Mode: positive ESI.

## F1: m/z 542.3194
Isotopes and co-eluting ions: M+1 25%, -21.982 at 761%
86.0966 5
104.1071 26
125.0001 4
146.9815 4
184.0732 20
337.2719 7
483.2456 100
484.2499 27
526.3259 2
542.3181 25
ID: C26H50NNaO7P+; most likely C26H50NO7P as [M+Na]+. No structure assigned. Likely class: Glycerophospholipids. Elutes at 519 s. Collision energy 15.
Annotated peaks: 86.0966 C5H12N+ | 104.1071 C5H14NO+ | 483.2456 C23H41NaO7P+ loss of C3H9N | 542.3181 C26H50NNaO7P+ (precursor)

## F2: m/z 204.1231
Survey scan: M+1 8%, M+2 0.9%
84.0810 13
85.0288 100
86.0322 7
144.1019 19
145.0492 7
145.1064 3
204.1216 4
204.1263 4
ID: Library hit: Acetylcarnitine; C9H18NO4; [M]+; C(C(CC(=O)O)OC(C)=O)[N+](C)(C)C. (Fatty Acyls). Elutes at 52 s. Collision energy 15.
Annotated peaks: 85.0288 C4H5O2+ acylcarnitine marker | 144.1019 C7H14NO2+ loss of C2H4O2 | 145.0492 C6H9O4+ (piece *CC(CC(=O)O)OC(C)=O) | 204.1216 C9H18NO4+ (precursor)

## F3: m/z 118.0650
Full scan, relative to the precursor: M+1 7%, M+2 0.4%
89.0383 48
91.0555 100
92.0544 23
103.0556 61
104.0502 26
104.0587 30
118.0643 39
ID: The ion is C8H8N+. Elutes at 112 s. Collision energy 15.
Annotated peaks: 89.0383 C7H5+ loss of CH3N | 91.0555 C7H7+ loss of HCN | 104.0502 C7H6N+ loss of CH2 | 118.0643 C8H8N+ (precursor)

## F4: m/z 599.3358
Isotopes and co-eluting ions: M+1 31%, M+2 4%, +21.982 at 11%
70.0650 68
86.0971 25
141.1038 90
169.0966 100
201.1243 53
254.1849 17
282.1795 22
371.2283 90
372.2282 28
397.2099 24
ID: C27H47N6O9+; most likely C27H46N6O9 as [M+H]+. No structure assigned. Likely class: Polypeptides. Elutes at 180 s. Collision energy 15.
Annotated peaks: 70.0650 C4H8N+ | 86.0971 C5H12N+ | 169.0966 C8H13N2O2+ | 201.1243 C9H17N2O3+ | 372.2282 C21H30N3O3+ | 397.2099 C18H29N4O6+

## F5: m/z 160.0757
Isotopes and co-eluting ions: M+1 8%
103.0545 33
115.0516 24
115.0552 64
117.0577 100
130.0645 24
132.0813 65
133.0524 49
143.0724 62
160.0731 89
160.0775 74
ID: C10H10NO+; most likely C10H9NO as [M+H]+. No structure assigned. Elutes at 99 s. Collision energy 15.
Annotated peaks: 103.0545 C8H7+ loss of C2H3NO | 115.0552 C9H7+ loss of CH3NO | 117.0577 C8H7N+• | 130.0645 C9H8N+ loss of CH2O | 132.0813 C9H10N+ loss of CO | 133.0524 C8H7NO+• | 143.0724 C10H9N+• | 160.0775 C10H10NO+ (precursor)

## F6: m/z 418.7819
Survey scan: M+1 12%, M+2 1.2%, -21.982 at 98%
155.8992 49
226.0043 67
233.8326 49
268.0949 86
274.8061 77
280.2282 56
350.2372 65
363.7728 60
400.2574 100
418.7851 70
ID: Unassigned. Elutes at 286 s. Collision energy 15.

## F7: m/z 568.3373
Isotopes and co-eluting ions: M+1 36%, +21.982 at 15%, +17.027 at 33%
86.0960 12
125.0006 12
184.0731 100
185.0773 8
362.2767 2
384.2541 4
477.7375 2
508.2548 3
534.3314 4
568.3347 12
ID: The ion is C30H51NO7P+. Likely class: Glycerophospholipids. Elutes at 510 s. Collision energy 15.
Annotated peaks: 86.0960 C5H12N+ | 125.0006 C2H6O4P+ | 184.0731 C5H15NO4P+ | 568.3347 C30H51NO7P+ (precursor)

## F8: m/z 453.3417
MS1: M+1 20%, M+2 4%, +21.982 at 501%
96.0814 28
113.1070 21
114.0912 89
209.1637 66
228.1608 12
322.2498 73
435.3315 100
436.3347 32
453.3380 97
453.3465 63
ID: The ion is C24H45N4O4+. Likely class: Lactams. Elutes at 166 s. Collision energy 15.
Annotated peaks: 96.0814 C6H10N+ | 113.1070 C6H13N2+ | 114.0912 C6H12NO+ | 209.1637 C12H21N2O+ | 228.1608 C12H22NO3+ | 322.2498 C18H32N3O2+ loss of C6H13NO2 | 435.3315 C24H43N4O3+ loss of H2O | 453.3465 C24H45N4O4+ (precursor)

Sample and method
Mass spectrometer: Waters SYNAPT G2-S
